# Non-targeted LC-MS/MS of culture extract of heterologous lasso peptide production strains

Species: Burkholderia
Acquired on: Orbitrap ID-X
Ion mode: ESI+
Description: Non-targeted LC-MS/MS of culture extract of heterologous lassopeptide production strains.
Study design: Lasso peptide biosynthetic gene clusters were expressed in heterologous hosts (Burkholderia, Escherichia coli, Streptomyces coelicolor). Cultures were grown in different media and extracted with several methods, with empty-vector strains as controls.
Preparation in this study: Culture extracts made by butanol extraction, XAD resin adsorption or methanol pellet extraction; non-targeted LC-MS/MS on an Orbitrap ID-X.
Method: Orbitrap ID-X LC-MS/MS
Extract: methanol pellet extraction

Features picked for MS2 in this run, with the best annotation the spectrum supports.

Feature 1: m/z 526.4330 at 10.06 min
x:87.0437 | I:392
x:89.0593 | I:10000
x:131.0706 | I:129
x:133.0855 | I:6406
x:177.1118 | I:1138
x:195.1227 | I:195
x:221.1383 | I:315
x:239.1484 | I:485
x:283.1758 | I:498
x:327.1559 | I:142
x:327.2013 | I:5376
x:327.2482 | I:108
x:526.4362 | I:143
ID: Ion C27H60NO8+, likely [M+NH4]+ of C27H56O8; structure open. Likely class: Organooxygen compounds. Confidence 0.99.
Peaks: 526.4362 C27H60NO8+ (precursor); 327.2013 C14H31O8+; 283.1758 C12H27O7+; 239.1484 C10H23O6+
Possible structures for C27H56O8 [M+NH4]+ (probability): CCCCCCCCCCCCCOCCOCCOCCOCCOCCOCCOCCO, p=0.19; CCCCCCCCCCCC(C)OCCOCCOCCOCCOCCOCCOCCO (in silico), p=0.10; other, p=0.71

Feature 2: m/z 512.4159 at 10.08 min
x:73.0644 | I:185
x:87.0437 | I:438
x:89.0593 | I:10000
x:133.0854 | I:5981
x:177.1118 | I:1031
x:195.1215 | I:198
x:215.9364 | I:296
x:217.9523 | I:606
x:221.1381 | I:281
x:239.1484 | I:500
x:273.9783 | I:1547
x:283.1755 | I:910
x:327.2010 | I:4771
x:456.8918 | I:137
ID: Ion C26H58NO8+, likely [M+NH4]+ of C26H54O8; structure open. Confidence 0.95.
Peaks: 327.2010 C14H31O8+; 283.1755 C12H27O7+; 239.1484 C10H23O6+; 177.1118 C8H17O4+; 89.0593 C4H9O2+; 87.0437 C4H7O2+
Possible structures for C26H54O8 [M+NH4]+ (probability): Dodecylheptaglycol, CCCCCCCCCCCCOCCOCCOCCOCCOCCOCCOCCO, p=0.30; CCCCCCCCCCC(C)OCCOCCOCCOCCOCCOCCOCCO (in silico), p=0.05; other, p=0.65

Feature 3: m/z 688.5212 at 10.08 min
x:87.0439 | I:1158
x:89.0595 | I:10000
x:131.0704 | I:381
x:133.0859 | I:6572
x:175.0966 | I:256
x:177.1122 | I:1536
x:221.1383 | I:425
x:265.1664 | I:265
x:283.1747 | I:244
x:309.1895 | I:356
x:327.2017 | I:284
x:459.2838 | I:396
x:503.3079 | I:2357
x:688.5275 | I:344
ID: Ion C34H74NO12+, likely [M+NH4]+ of C34H70O12; structure open. Confidence 0.89.
Peaks: 688.5275 C34H74NO12+ (precursor); 503.3079 C22H47O12+; 221.1383 C10H21O5+; 177.1122 C8H17O4+; 89.0595 C4H9O2+; 87.0439 C4H7O2+
Possible structures for C34H70O12 [M+NH4]+ (probability): CCCCCCCCCCCCOCCOCCOCCOCCOCCOCCOCCOCCOCCOCCOCCO, p=0.36; CCCCCCCCCCC(C)OCCOCCOCCOCCOCCOCCOCCOCCOCCOCCOCCO (in silico), p=0.04; other, p=0.60

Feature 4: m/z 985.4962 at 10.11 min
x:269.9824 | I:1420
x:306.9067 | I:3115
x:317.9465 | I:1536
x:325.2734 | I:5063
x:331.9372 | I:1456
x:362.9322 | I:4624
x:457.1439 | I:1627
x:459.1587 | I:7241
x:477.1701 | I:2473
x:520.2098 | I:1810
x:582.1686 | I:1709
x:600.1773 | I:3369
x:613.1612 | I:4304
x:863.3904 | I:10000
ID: No annotation.

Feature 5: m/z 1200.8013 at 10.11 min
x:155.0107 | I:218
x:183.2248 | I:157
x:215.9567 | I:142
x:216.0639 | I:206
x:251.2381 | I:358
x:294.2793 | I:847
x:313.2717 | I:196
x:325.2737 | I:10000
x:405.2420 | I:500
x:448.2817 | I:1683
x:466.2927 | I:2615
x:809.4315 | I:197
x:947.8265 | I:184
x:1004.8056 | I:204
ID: No annotation.

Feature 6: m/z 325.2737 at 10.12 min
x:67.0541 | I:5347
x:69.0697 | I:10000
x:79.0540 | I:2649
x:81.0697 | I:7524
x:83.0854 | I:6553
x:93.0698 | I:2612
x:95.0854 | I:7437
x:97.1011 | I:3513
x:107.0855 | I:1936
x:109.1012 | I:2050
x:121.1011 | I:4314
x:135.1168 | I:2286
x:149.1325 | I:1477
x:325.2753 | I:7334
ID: Composition C20H37O3+; not identified further. Confidence 1.00.
Peaks: 325.2753 C20H37O3+ (precursor); 149.1325 C11H17+; 135.1168 C10H15+; 121.1011 C9H13+; 109.1012 C8H13+; 107.0855 C8H11+; 97.1011 C7H13+; 95.0854 C7H11+; 93.0698 C7H9+; 83.0854 C6H11+; 81.0697 C6H9+; 79.0540 C6H7+; 69.0697 C5H9+; 67.0541 C5H7+

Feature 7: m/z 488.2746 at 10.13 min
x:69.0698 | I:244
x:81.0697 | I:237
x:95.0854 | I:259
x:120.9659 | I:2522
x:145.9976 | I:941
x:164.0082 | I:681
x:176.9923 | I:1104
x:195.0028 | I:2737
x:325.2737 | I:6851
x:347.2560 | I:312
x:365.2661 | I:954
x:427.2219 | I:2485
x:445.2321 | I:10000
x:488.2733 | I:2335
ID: Composition C22H44NNaO7P+; not identified further. Likely class: Glycerophospholipids. Confidence 1.00.
Peaks: 488.2733 C22H44NNaO7P+ (precursor); 445.2321 C20H39NaO7P+ loss of C2H5N; 427.2219 C20H37NaO6P+ loss of C2H7NO; 365.2661 C20H38NaO4+; 325.2737 C20H37O3+; 195.0028 C3H9NaO6P+; 176.9923 C3H7NaO5P+; 164.0082 C2H8NNaO4P+; 145.9976 C2H6NNaO3P+

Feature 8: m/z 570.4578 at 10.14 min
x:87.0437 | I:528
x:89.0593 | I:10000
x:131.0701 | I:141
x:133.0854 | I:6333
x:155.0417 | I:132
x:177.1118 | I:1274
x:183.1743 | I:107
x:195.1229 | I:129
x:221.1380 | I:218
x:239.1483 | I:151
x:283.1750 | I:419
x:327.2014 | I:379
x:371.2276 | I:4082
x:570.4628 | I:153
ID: Ion C29H64NO9+, likely [M+NH4]+ of C29H60O9; structure open. Confidence 0.96.
Peaks: 570.4628 C29H64NO9+ (precursor); 371.2276 C16H35O9+; 283.1750 C12H27O7+; 177.1118 C8H17O4+; 89.0593 C4H9O2+; 87.0437 C4H7O2+
Possible structures for C29H60O9 [M+NH4]+ (probability): CCCCCCCCCCCC(C)OCCOCCOCCOCCOCCOCCOCCOCCO, p=0.26; CCCCCCCCCCCCCOCCOCCOCCOCCOCCOCCOCCOCCO, p=0.14; CCCCCCCCCCC(CC)OCCOCCOCCOCCOCCOCCOCCOCCO (in silico), p=0.04; CCCCCCC(CCCCCC)OCCOCCOCCOCCOCCOCCOCCOCCO (in silico), p=0.03; other, p=0.53

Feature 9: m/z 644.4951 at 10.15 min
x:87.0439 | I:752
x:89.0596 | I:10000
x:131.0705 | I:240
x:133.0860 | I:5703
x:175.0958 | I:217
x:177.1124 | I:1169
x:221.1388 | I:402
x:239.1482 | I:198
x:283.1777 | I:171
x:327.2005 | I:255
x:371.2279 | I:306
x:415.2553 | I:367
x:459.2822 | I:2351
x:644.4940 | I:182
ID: Ion C32H70NO11+, likely [M+NH4]+ of C32H66O11; structure open. Likely class: Organooxygen compounds. Confidence 0.90.
Peaks: 644.4940 C32H70NO11+ (precursor); 221.1388 C10H21O5+; 177.1124 C8H17O4+; 89.0596 C4H9O2+; 87.0439 C4H7O2+
Possible structures for C32H66O11 [M+NH4]+ (probability): CCCCCCCCCCCCOCCOCCOCCOCCOCCOCCOCCOCCOCCOCCO, p=0.37; CC(C)CC(C)CC(CC(C)C)OCCOCCOCCOCCOCCOCCOCCOCCOCCOCCO, p=0.06; CCCCCCCCCCC(C)OCCOCCOCCOCCOCCOCCOCCOCCOCCOCCO (in silico), p=0.04; other, p=0.53

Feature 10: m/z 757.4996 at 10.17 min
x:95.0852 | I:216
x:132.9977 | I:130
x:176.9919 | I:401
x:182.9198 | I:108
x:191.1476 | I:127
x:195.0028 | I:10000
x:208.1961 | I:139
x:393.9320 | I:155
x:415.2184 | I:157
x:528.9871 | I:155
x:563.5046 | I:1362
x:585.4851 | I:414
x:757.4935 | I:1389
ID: Ion C39H75NaO10P+, likely [M+Na]+ of C39H75O10P; structure open. Confidence 0.97.
Peaks: 757.4935 C39H75NaO10P+ (precursor); 563.5046 C36H67O4+; 195.0028 C3H9NaO6P+; 176.9919 C3H7NaO5P+

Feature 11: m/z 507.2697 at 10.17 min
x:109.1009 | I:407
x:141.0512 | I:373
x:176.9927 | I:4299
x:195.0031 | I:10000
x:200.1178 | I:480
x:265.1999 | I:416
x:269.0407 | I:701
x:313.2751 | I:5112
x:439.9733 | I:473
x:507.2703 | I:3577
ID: [M+Na]+ of LPG 16:0, C22H45O9P. Confidence 0.90.
Peaks: 507.2703 C22H45NaO9P+ (precursor); 265.1999 C13H29O5+; 195.0031 C3H9NaO6P+; 176.9927 C3H7NaO5P+; 109.1009 C8H13+

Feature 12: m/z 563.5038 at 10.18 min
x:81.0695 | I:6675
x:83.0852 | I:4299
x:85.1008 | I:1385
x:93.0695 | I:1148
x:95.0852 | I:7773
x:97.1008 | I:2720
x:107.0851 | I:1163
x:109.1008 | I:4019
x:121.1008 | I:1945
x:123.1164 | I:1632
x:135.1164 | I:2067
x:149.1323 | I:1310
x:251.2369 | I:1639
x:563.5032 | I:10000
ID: Composition C36H67O4+; not identified further. Confidence 0.99.
Peaks: 563.5032 C36H67O4+ (precursor); 251.2369 C17H31O+; 149.1323 C11H17+; 135.1164 C10H15+; 123.1164 C9H15+; 121.1008 C9H13+; 109.1008 C8H13+; 107.0851 C8H11+; 97.1008 C7H13+; 95.0852 C7H11+; 93.0695 C7H9+; 85.1008 C6H13+; 83.0852 C6H11+; 81.0695 C6H9+

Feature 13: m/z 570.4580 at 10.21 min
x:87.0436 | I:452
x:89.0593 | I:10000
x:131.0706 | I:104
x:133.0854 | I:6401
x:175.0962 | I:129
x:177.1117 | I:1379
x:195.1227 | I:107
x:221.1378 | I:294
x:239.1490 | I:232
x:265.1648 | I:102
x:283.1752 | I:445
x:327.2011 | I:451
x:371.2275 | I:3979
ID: Ion C29H64NO9+, likely [M+NH4]+ of C29H60O9; structure open. Confidence 0.96.
Peaks: 371.2275 C16H35O9+; 327.2011 C14H31O8+; 283.1752 C12H27O7+; 177.1117 C8H17O4+; 89.0593 C4H9O2+; 87.0436 C4H7O2+
Possible structures for C29H60O9 [M+NH4]+ (probability): CCCCCCCCCCCC(C)OCCOCCOCCOCCOCCOCCOCCOCCO, p=0.26; CCCCCCCCCCCCCOCCOCCOCCOCCOCCOCCOCCOCCO, p=0.14; CCCCCCCCCCC(CC)OCCOCCOCCOCCOCCOCCOCCOCCO (in silico), p=0.04; CCCCCCC(CCCCCC)OCCOCCOCCOCCOCCOCCOCCOCCO (in silico), p=0.03; other, p=0.53

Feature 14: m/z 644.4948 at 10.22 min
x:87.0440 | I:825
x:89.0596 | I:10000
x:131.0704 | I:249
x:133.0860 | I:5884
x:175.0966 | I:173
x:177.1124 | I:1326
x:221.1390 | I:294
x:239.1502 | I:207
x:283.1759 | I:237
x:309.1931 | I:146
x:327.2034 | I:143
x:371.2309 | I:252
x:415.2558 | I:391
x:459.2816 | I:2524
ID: Ion C32H70NO11+, likely [M+NH4]+ of C32H66O11; structure open. Confidence 0.90.
Peaks: 459.2816 C20H43O11+; 177.1124 C8H17O4+; 89.0596 C4H9O2+; 87.0440 C4H7O2+
Possible structures for C32H66O11 [M+NH4]+ (probability): CCCCCCCCCCCCOCCOCCOCCOCCOCCOCCOCCOCCOCCOCCO, p=0.37; CC(C)CC(C)CC(CC(C)C)OCCOCCOCCOCCOCCOCCOCCOCCOCCOCCO, p=0.06; CCCCCCCCCCC(C)OCCOCCOCCOCCOCCOCCOCCOCCOCCOCCO (in silico), p=0.04; other, p=0.53

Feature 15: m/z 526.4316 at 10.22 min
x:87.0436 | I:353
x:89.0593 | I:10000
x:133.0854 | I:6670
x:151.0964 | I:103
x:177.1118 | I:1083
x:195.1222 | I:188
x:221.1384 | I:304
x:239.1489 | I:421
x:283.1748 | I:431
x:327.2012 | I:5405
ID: Ion C27H60NO8+, likely [M+NH4]+ of C27H56O8; structure open. Confidence 0.99.
Peaks: 327.2012 C14H31O8+; 283.1748 C12H27O7+; 239.1489 C10H23O6+
Possible structures for C27H56O8 [M+NH4]+ (probability): CCCCCCCCCCCCCOCCOCCOCCOCCOCCOCCOCCO, p=0.19; CCCCCCCCCCCC(C)OCCOCCOCCOCCOCCOCCOCCO (in silico), p=0.10; other, p=0.71

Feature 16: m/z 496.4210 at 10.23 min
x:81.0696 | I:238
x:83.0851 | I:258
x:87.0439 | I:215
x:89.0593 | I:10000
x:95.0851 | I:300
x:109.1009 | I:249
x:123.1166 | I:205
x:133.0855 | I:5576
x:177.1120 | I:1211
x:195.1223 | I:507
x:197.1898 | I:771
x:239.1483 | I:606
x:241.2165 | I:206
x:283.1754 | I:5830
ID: Ion C26H58NO7+, likely [M+NH4]+ of C26H54O7; structure open. Confidence 0.92.
Peaks: 283.1754 C12H27O7+; 239.1483 C10H23O6+; 197.1898 C13H25O+; 195.1223 C8H19O5+
Possible structures for C26H54O7 [M+NH4]+ (probability): 3,6,9,12,15,18-Hexaoxadotriacontan-1-ol, CCCCCCCCCCCCCCOCCOCCOCCOCCOCCOCCO, p=0.30; CCCCCCCCCCCCC(C)OCCOCCOCCOCCOCCOCCO (in silico), p=0.07; other, p=0.63

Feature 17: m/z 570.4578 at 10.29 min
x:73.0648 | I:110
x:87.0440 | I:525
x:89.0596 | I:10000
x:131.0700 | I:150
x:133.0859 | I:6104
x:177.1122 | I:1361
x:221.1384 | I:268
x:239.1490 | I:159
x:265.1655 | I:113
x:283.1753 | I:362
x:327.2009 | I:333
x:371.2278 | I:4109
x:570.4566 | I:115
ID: Ion C29H64NO9+, likely [M+NH4]+ of C29H60O9; structure open. Likely class: Organooxygen compounds. Confidence 0.96.
Peaks: 570.4566 C29H64NO9+ (precursor); 371.2278 C16H35O9+; 177.1122 C8H17O4+; 89.0596 C4H9O2+; 87.0440 C4H7O2+
Possible structures for C29H60O9 [M+NH4]+ (probability): CCCCCCCCCCCC(C)OCCOCCOCCOCCOCCOCCOCCOCCO, p=0.26; CCCCCCCCCCCCCOCCOCCOCCOCCOCCOCCOCCOCCO, p=0.14; CCCCCCCCCCC(CC)OCCOCCOCCOCCOCCOCCOCCOCCO (in silico), p=0.04; CCCCCCC(CCCCCC)OCCOCCOCCOCCOCCOCCOCCOCCO (in silico), p=0.03; other, p=0.53

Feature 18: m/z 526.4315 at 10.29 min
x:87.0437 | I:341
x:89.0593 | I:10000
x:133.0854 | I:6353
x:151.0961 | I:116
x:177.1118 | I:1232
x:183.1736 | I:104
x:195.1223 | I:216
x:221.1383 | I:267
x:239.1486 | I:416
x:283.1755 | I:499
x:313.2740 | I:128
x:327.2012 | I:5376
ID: Ion C27H60NO8+, likely [M+NH4]+ of C27H56O8; structure open. Likely class: Organooxygen compounds. Confidence 0.99.
Peaks: 327.2012 C14H31O8+; 283.1755 C12H27O7+; 239.1486 C10H23O6+
Possible structures for C27H56O8 [M+NH4]+ (probability): CCCCCCCCCCCCCOCCOCCOCCOCCOCCOCCOCCO, p=0.19; CCCCCCCCCCCC(C)OCCOCCOCCOCCOCCOCCOCCO (in silico), p=0.10; other, p=0.71

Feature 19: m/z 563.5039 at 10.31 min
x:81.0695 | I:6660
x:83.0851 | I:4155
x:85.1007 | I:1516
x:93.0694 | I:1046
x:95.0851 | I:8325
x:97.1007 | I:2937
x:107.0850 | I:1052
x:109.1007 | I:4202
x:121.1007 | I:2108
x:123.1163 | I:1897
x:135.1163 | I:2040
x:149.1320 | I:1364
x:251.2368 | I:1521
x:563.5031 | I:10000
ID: Composition C36H67O4+; not identified further. Confidence 0.99.
Peaks: 563.5031 C36H67O4+ (precursor); 251.2368 C17H31O+; 149.1320 C11H17+; 135.1163 C10H15+; 123.1163 C9H15+; 121.1007 C9H13+; 109.1007 C8H13+; 107.0850 C8H11+; 97.1007 C7H13+; 95.0851 C7H11+; 93.0694 C7H9+; 85.1007 C6H13+; 83.0851 C6H11+; 81.0695 C6H9+

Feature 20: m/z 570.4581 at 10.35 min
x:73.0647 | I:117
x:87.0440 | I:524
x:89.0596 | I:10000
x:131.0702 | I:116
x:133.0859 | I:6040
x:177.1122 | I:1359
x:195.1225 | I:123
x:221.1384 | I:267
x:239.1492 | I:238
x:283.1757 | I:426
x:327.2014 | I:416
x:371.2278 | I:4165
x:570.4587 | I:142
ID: Ion C29H64NO9+, likely [M+NH4]+ of C29H60O9; structure open. Confidence 0.96.
Peaks: 570.4587 C29H64NO9+ (precursor); 371.2278 C16H35O9+; 327.2014 C14H31O8+; 283.1757 C12H27O7+; 177.1122 C8H17O4+; 89.0596 C4H9O2+; 87.0440 C4H7O2+
Possible structures for C29H60O9 [M+NH4]+ (probability): CCCCCCCCCCCC(C)OCCOCCOCCOCCOCCOCCOCCOCCO, p=0.26; CCCCCCCCCCCCCOCCOCCOCCOCCOCCOCCOCCOCCO, p=0.14; CCCCCCCCCCC(CC)OCCOCCOCCOCCOCCOCCOCCOCCO (in silico), p=0.04; CCCCCCC(CCCCCC)OCCOCCOCCOCCOCCOCCOCCOCCO (in silico), p=0.03; other, p=0.53

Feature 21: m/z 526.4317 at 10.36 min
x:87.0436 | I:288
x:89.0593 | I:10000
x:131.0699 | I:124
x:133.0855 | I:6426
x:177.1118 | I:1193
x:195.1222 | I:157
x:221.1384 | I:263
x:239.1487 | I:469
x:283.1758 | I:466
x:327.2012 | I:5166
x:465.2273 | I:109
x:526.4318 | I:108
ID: Ion C27H60NO8+, likely [M+NH4]+ of C27H56O8; structure open. Likely class: Organooxygen compounds. Confidence 0.99.
Peaks: 526.4318 C27H60NO8+ (precursor); 327.2012 C14H31O8+; 283.1758 C12H27O7+; 239.1487 C10H23O6+
Possible structures for C27H56O8 [M+NH4]+ (probability): CCCCCCCCCCCCCOCCOCCOCCOCCOCCOCCOCCO, p=0.19; CCCCCCCCCCCC(C)OCCOCCOCCOCCOCCOCCOCCO (in silico), p=0.10; other, p=0.71

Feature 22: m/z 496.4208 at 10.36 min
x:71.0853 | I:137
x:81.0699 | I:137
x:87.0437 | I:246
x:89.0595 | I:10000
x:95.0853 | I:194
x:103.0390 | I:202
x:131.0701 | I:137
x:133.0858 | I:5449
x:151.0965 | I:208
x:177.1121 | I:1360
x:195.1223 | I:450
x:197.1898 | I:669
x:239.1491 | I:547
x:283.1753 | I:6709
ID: Ion C26H58NO7+, likely [M+NH4]+ of C26H54O7; structure open. Confidence 0.92.
Peaks: 283.1753 C12H27O7+; 239.1491 C10H23O6+; 197.1898 C13H25O+; 195.1223 C8H19O5+
Possible structures for C26H54O7 [M+NH4]+ (probability): 3,6,9,12,15,18-Hexaoxadotriacontan-1-ol, CCCCCCCCCCCCCCOCCOCCOCCOCCOCCOCCO, p=0.30; CCCCCCCCCCCCC(C)OCCOCCOCCOCCOCCOCCO (in silico), p=0.07; other, p=0.63

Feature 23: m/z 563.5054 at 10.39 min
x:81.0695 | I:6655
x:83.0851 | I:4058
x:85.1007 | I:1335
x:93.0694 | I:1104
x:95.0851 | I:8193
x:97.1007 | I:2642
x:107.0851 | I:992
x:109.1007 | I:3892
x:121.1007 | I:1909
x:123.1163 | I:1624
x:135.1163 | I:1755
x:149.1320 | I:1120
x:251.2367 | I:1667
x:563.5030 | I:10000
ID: Ion C36H67O4+, likely [M+H-H2O]+ of C36H68O5; structure open. Confidence 0.94.
Peaks: 563.5030 C36H67O4+ (precursor); 251.2367 C17H31O+; 149.1320 C11H17+; 135.1163 C10H15+; 123.1163 C9H15+; 121.1007 C9H13+; 109.1007 C8H13+; 107.0851 C8H11+; 97.1007 C7H13+; 95.0851 C7H11+; 93.0694 C7H9+; 85.1007 C6H13+; 83.0851 C6H11+; 81.0695 C6H9+

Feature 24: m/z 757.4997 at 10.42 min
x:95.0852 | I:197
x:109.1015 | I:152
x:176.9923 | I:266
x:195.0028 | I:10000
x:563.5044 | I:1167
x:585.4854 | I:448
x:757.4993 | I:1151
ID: Ion C39H75NaO10P+, likely [M+Na]+ of C39H75O10P; structure open. Confidence 0.99.
Peaks: 757.4993 C39H75NaO10P+ (precursor); 563.5044 C36H67O4+; 195.0028 C3H9NaO6P+

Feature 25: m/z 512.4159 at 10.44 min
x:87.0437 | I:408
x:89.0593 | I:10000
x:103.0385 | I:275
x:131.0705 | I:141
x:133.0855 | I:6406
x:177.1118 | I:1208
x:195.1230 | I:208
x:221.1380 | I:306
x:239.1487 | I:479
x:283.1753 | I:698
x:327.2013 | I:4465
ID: Ion C26H58NO8+, likely [M+NH4]+ of C26H54O8; structure open. Likely class: Organooxygen compounds. Confidence 0.96.
Peaks: 327.2013 C14H31O8+; 283.1753 C12H27O7+; 239.1487 C10H23O6+; 177.1118 C8H17O4+; 89.0593 C4H9O2+; 87.0437 C4H7O2+
Possible structures for C26H54O8 [M+NH4]+ (probability): Dodecylheptaglycol, CCCCCCCCCCCCOCCOCCOCCOCCOCCOCCOCCO, p=0.30; CCCCCCCCCCC(C)OCCOCCOCCOCCOCCOCCOCCO (in silico), p=0.05; other, p=0.65

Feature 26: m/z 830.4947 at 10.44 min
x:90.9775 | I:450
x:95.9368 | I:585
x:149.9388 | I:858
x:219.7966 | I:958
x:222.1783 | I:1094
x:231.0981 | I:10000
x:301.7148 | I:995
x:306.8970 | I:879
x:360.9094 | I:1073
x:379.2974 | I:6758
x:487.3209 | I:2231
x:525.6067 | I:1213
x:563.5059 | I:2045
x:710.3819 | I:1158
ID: Not annotated.

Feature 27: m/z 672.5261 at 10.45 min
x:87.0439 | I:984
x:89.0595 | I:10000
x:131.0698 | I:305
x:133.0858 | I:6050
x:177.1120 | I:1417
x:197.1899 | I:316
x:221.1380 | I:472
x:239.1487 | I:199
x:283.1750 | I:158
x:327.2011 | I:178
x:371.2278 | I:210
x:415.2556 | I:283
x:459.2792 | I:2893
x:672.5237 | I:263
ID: Ion C34H74NO11+, likely [M+NH4]+ of C34H70O11; structure open. Confidence 0.93.
Peaks: 672.5237 C34H74NO11+ (precursor); 459.2792 C20H43O11+; 221.1380 C10H21O5+; 177.1120 C8H17O4+; 89.0595 C4H9O2+; 87.0439 C4H7O2+
Possible structures for C34H70O11 [M+NH4]+ (probability): CCCCCCCCCCCCCCOCCOCCOCCOCCOCCOCCOCCOCCOCCOCCO, p=0.28; CCCCCCCCCCCCC(C)OCCOCCOCCOCCOCCOCCOCCOCCOCCOCCO (in silico), p=0.05; other, p=0.67

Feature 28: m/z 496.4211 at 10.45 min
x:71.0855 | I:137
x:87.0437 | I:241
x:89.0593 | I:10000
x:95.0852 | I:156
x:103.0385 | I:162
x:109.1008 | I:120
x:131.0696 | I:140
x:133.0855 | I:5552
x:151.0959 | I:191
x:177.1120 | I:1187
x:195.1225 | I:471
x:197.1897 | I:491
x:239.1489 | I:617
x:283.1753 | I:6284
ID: Ion C26H58NO7+, likely [M+NH4]+ of C26H54O7; structure open. Confidence 0.92.
Peaks: 283.1753 C12H27O7+; 239.1489 C10H23O6+; 197.1897 C13H25O+; 195.1225 C8H19O5+
Possible structures for C26H54O7 [M+NH4]+ (probability): 3,6,9,12,15,18-Hexaoxadotriacontan-1-ol, CCCCCCCCCCCCCCOCCOCCOCCOCCOCCOCCO, p=0.30; CCCCCCCCCCCCC(C)OCCOCCOCCOCCOCCOCCO (in silico), p=0.07; other, p=0.63

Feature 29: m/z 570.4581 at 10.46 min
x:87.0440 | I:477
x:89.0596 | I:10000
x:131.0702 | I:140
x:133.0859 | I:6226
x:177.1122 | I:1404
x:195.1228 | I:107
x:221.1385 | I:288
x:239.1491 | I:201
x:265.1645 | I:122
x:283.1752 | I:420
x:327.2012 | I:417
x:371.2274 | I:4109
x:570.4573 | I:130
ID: Ion C29H64NO9+, likely [M+NH4]+ of C29H60O9; structure open. Confidence 0.96.
Peaks: 570.4573 C29H64NO9+ (precursor); 371.2274 C16H35O9+; 327.2012 C14H31O8+; 283.1752 C12H27O7+; 177.1122 C8H17O4+; 89.0596 C4H9O2+; 87.0440 C4H7O2+
Possible structures for C29H60O9 [M+NH4]+ (probability): CCCCCCCCCCCC(C)OCCOCCOCCOCCOCCOCCOCCOCCO, p=0.26; CCCCCCCCCCCCCOCCOCCOCCOCCOCCOCCOCCOCCO, p=0.14; CCCCCCCCCCC(CC)OCCOCCOCCOCCOCCOCCOCCOCCO (in silico), p=0.04; CCCCCCC(CCCCCC)OCCOCCOCCOCCOCCOCCOCCOCCO (in silico), p=0.03; other, p=0.53

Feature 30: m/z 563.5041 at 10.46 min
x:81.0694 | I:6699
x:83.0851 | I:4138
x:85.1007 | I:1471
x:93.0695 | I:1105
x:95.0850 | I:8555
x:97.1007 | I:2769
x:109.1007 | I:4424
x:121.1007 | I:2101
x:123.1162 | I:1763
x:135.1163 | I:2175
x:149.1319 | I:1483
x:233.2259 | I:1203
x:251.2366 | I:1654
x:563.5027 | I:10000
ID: Composition C36H67O4+; not identified further. Likely class: Glycerolipids. Confidence 0.99. Possibly an in-source product of 26.
Peaks: 563.5027 C36H67O4+ (precursor); 251.2366 C17H31O+; 233.2259 C17H29+; 149.1319 C11H17+; 135.1163 C10H15+; 123.1162 C9H15+; 121.1007 C9H13+; 109.1007 C8H13+; 97.1007 C7H13+; 95.0850 C7H11+; 93.0695 C7H9+; 85.1007 C6H13+; 83.0851 C6H11+; 81.0694 C6H9+
